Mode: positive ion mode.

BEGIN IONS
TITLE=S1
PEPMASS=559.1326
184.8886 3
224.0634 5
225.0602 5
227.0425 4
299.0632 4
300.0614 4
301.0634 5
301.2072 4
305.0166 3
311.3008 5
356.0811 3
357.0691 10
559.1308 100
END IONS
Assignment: No confident match or formula. RT = 370 s

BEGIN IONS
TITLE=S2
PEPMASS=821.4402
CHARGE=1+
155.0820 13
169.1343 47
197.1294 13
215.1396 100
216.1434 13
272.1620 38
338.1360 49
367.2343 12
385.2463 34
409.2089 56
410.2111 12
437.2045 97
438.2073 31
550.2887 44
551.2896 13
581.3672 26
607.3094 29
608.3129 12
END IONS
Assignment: Ion C38H61N8O12+, likely [M+H]+ of C38H60N8O12; structure open. (p = 0.93). RT = 190 s.
Possible structures for C38H60N8O12 [M+H]+ (probability): 20% CC(C)CC(NC(=O)C(NC(=O)C1CCCN1C(=O)C(CCC(=O)O)NC(=O)C1CCC(=O)N1)C(C)C)C(=O)NCC(=O)N1CCCC1C(=O)NC(C(=O)O)C(C)C (in silico); 80% none of these
Peaks: 215.1396 C10H19N2O3+; 197.1294 C10H17N2O2+; 169.1343 C9H17N2O+; 155.0820 C7H11N2O2+

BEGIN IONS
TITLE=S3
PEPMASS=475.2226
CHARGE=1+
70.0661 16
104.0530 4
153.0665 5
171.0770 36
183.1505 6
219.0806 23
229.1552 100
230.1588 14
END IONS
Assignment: Composition C20H35N4O7S+; not identified further. (p = 1.00). RT = 168 s.
Peaks: 229.1552 C11H21N2O3+; 183.1505 C10H19N2O+; 171.0770 C7H11N2O3+; 153.0665 C7H9N2O2+; 104.0530 C4H10NS+; 70.0661 C4H8N+

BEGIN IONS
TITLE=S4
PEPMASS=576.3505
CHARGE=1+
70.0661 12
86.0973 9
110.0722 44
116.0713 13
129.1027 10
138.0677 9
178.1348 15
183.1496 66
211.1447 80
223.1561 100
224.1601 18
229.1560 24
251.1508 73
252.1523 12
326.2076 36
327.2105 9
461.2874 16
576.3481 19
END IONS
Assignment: Ion C28H46N7O6+, likely [M+H]+ of C28H45N7O6; structure open. Class: Polypeptides. (p = 0.96). RT = 177 s.
Possible structures for C28H45N7O6 [M+H]+ (probability): 30% CC(C)CC(NC(=O)C1CCCN1C(=O)C(CC(C)C)NC(=O)C(N)Cc1cnc[nH]1)C(=O)N1CCCC1C(=O)O; 4% CC(C)CC(N)C(=O)NC(Cc1cnc[nH]1)C(=O)N1CCCC1C(=O)NC(CC(C)C)C(=O)N1CCCC1C(=O)O (in silico); 66% none of these
Peaks: 576.3481 precursor; 461.2874 C23H37N6O4+; 229.1560 C11H21N2O3+; 211.1447 C11H19N2O2+; 183.1496 C10H19N2O+; 178.1348 C10H16N3+; 129.1027 C6H13N2O+; 116.0713 C5H10NO2+; 110.0722 C5H8N3+; 86.0973 C5H12N+; 70.0661 C4H8N+

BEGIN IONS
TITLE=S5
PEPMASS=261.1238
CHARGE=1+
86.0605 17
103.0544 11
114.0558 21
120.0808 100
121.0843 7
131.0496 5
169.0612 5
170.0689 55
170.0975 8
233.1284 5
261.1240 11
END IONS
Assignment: Level 3: C14H16N2O3 | [M+H]+ | cyclo(Phe-4-Hyp) or isomer | O=C1NC(Cc2ccccc2)C(=O)N2CC(O)CC12. RT = 151 s.
Peaks: 261.1240 precursor; 233.1284 C13H17N2O2+ (loss of CO); 170.0689 C7H10N2O3+•; 131.0496 C9H7O+; 120.0808 C8H10N+; 114.0558 C5H8NO2+; 103.0544 C8H7+

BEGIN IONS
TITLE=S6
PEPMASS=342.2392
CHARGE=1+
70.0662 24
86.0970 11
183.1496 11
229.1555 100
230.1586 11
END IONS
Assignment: diprotin A, C17H31N3O4, [M+H]+, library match (level 2). SMILES CCC(C)C(N)C(=O)N1CCCC1C(=O)NC(C(=O)O)C(C)CC Stereochemistry is not determined. RT = 164 s.
Peaks: 229.1555 C11H21N2O3+; 183.1496 C10H19N2O+; 86.0970 C5H12N+; 70.0662 C4H8N+

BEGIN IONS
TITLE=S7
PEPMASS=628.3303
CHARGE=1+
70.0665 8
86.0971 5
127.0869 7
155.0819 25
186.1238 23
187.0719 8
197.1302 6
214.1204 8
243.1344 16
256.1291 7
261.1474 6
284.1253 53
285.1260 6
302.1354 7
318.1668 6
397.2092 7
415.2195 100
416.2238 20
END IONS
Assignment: Ion C27H46N7O10+, likely [M+H]+ of C27H45N7O10; structure open. (p = 0.98). RT = 161 s.
Possible structures for C27H45N7O10 [M+H]+ (probability): 8% CCC(C)C(NC(=O)C(CCC(=O)O)NC(=O)CNC(=O)C1CCCN1C(=O)C(NC(=O)C(N)CC(N)=O)C(C)C)C(=O)O (in silico); 3% CC(C)CC(NC(=O)C(CCC(=O)O)NC(=O)CNC(=O)C1CCCN1C(=O)C(NC(=O)C(N)CC(N)=O)C(C)C)C(=O)O (in silico); 89% none of these
Peaks: 415.2195 C18H31N4O7+; 256.1291 C11H18N3O4+; 197.1302 C10H17N2O2+; 186.1238 C8H16N3O2+; 155.0819 C7H11N2O2+; 127.0869 C6H11N2O+; 86.0971 C5H12N+; 70.0665 C4H8N+

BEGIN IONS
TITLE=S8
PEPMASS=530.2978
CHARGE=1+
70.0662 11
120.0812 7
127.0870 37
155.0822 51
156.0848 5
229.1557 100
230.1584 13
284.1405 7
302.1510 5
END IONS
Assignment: Ion C27H40N5O6+, likely [M+H]+ of C27H39N5O6; structure open. Class: Polypeptides. (p = 1.00). RT = 190 s.
Possible structures for C27H39N5O6 [M+H]+ (probability): 49% CCC(C)C(NC(=O)C1CCCN1C(=O)C(Cc1ccccc1)NC(=O)C1CCCN1C(=O)CN)C(=O)O; 21% CC(C)CC(NC(=O)C1CCCN1C(=O)C(Cc1ccccc1)NC(=O)C1CCCN1C(=O)CN)C(=O)O; 30% none of these
Peaks: 302.1510 C16H20N3O3+; 284.1405 C16H18N3O2+; 229.1557 C11H21N2O3+; 155.0822 C7H11N2O2+; 127.0870 C6H11N2O+; 120.0812 C8H10N+; 70.0662 C4H8N+

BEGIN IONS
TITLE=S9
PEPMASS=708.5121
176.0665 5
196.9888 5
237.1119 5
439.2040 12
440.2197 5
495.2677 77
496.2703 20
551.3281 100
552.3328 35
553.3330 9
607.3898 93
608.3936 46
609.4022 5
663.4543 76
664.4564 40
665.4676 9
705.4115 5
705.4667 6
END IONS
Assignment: No confident match or formula. RT = 493 s

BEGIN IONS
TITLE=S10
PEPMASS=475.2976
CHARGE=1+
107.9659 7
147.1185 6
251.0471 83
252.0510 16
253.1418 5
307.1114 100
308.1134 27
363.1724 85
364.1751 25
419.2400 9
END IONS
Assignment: Ion C28H44O4P+, likely [M+H]+ of C28H43O4P; structure open. (p = 0.90). RT = 305 s.
Possible structures for C28H43O4P [M+H]+ (probability): 30% bis(2,4-ditert-butylphenyl) hydrogen phosphate, CC(C)(C)c1ccc(OP(=O)(O)Oc2ccc(C(C)(C)C)cc2C(C)(C)C)c(C(C)(C)C)c1; 7% bis(2,6-ditert-butylphenyl) hydrogen phosphate, CC(C)(C)c1cccc(C(C)(C)C)c1OP(=O)(O)Oc1c(C(C)(C)C)cccc1C(C)(C)C; 4% CC(C)(C)CC(C)(C)c1ccc(OP(=O)(O)Oc2ccc(C(C)(C)CC(C)(C)C)cc2)cc1; 3% bis(3,5-ditert-butylphenyl) hydrogen phosphate, CC(C)(C)c1cc(OP(=O)(O)Oc2cc(C(C)(C)C)cc(C(C)(C)C)c2)cc(C(C)(C)C)c1; 56% none of these
Peaks: 363.1724 C20H28O4P+; 307.1114 C16H20O4P+; 251.0471 C12H12O4P+; 147.1185 C11H15+

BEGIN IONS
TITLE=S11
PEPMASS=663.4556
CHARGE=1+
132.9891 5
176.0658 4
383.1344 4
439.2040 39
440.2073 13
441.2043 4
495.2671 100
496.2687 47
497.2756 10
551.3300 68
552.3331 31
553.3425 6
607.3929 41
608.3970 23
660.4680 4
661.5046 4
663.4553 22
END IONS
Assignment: Level 2: Tris(2,4-di-tert-butylphenyl)phosphate | C42H63O4P | [M+H]+ | O(c1ccc(C(C)(C)C)cc1C(C)(C)C)P(=O)(Oc1ccc(C(C)(C)C)cc1C(C)(C)C)Oc1ccc(C(C)(C)C)cc1C(C)(C)C Co-elutes with S9, which gives this ion as a fragment: possibly formed in the source. RT = 495 s.
Peaks: 663.4553 precursor; 608.3970 C38H57O4P+•; 607.3929 C38H56O4P+ (loss of C4H8); 551.3300 C34H48O4P+; 495.2671 C30H40O4P+; 439.2040 C26H32O4P+

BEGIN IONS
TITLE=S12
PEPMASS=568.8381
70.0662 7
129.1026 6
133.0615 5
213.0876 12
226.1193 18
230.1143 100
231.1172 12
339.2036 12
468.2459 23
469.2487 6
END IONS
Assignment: Unassigned. RT = 179 s

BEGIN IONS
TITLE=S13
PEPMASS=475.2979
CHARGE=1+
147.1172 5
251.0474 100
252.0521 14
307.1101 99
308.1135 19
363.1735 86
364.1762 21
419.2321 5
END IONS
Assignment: Ion C28H44O4P+, likely [M+H]+ of C28H43O4P; structure open. Class: Organic phosphoric acids and derivatives. (p = 0.90). RT = 342 s.
Possible structures for C28H43O4P [M+H]+ (probability): 30% bis(2,4-ditert-butylphenyl) hydrogen phosphate, CC(C)(C)c1ccc(OP(=O)(O)Oc2ccc(C(C)(C)C)cc2C(C)(C)C)c(C(C)(C)C)c1; 7% bis(2,6-ditert-butylphenyl) hydrogen phosphate, CC(C)(C)c1cccc(C(C)(C)C)c1OP(=O)(O)Oc1c(C(C)(C)C)cccc1C(C)(C)C; 4% CC(C)(C)CC(C)(C)c1ccc(OP(=O)(O)Oc2ccc(C(C)(C)CC(C)(C)C)cc2)cc1; 3% bis(3,5-ditert-butylphenyl) hydrogen phosphate, CC(C)(C)c1cc(OP(=O)(O)Oc2cc(C(C)(C)C)cc(C(C)(C)C)c2)cc(C(C)(C)C)c1; 56% none of these
Peaks: 363.1735 C20H28O4P+; 307.1101 C16H20O4P+; 251.0474 C12H12O4P+; 147.1172 C11H15+

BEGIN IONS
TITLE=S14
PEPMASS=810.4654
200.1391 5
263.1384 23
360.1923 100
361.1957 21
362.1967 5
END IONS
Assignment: Unassigned. RT = 213 s

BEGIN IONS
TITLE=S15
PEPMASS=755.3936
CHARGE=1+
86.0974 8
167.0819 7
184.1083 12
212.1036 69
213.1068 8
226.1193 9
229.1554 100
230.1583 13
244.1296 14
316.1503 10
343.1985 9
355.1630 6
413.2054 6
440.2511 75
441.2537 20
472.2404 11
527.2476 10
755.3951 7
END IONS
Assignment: Ion C33H55N8O12+, likely [M+H]+ of C33H54N8O12; structure open. (p = 0.99). RT = 175 s.
Peaks: 755.3951 precursor; 229.1554 C11H21N2O3+; 226.1193 C10H16N3O3+; 212.1036 C9H14N3O3+; 184.1083 C8H14N3O2+; 167.0819 C8H11N2O2+; 86.0974 C5H12N+

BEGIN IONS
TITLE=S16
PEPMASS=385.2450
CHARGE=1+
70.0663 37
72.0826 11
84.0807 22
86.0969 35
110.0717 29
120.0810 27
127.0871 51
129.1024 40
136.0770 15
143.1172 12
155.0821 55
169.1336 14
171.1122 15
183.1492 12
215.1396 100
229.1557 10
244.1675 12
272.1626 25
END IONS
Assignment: Ion C18H33N4O5+, likely [M+H]+ of C18H32N4O5; structure open. (p = 0.97). RT = 159 s.
Peaks: 229.1557 C11H21N2O3+; 215.1396 C10H19N2O3+; 183.1492 C10H19N2O+; 171.1122 C8H15N2O2+; 169.1336 C9H17N2O+; 155.0821 C7H11N2O2+; 143.1172 C7H15N2O+; 136.0770 C8H10NO+; 129.1024 C6H13N2O+; 127.0871 C6H11N2O+; 120.0810 C8H10N+; 110.0717 C5H8N3+; 86.0969 C5H12N+; 84.0807 C5H10N+; 70.0663 C4H8N+

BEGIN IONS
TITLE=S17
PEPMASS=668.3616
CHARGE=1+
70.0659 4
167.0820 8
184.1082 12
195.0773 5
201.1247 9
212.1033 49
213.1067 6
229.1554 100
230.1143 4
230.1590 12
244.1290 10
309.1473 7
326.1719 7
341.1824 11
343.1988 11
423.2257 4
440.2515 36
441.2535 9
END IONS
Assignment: Ion C30H50N7O10+, likely [M+H]+ of C30H49N7O10; structure open. Class: Peptidomimetics. (p = 0.98). RT = 177 s.
Peaks: 244.1290 C10H18N3O4+; 229.1554 C11H21N2O3+; 212.1033 C9H14N3O3+; 201.1247 C9H17N2O3+; 195.0773 C9H11N2O3+; 184.1082 C8H14N3O2+; 167.0820 C8H11N2O2+; 70.0659 C4H8N+

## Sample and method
Sample origin: Akkermansia muciniphila
Mass spectrometer: impact HD
Study design: Four human gut bacteria were grown anaerobically for 48 h in diluted BHI medium, some with a mix of reference chemical compounds added. Extracts were analysed by LC-MS/MS to find microbial biotransformation of the compounds. Uninoculated medium controls are included.
Preparation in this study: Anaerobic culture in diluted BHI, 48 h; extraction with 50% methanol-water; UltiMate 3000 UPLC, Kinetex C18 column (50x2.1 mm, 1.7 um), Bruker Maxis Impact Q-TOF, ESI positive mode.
Material: bacterial culture
Setting: anaerobic
Time: 48 h
Extract: methanol-water (1:1)
Strain: ATCC BAA-835
Treatment: no compound mix (control)
Medium: diluted BHI
Study: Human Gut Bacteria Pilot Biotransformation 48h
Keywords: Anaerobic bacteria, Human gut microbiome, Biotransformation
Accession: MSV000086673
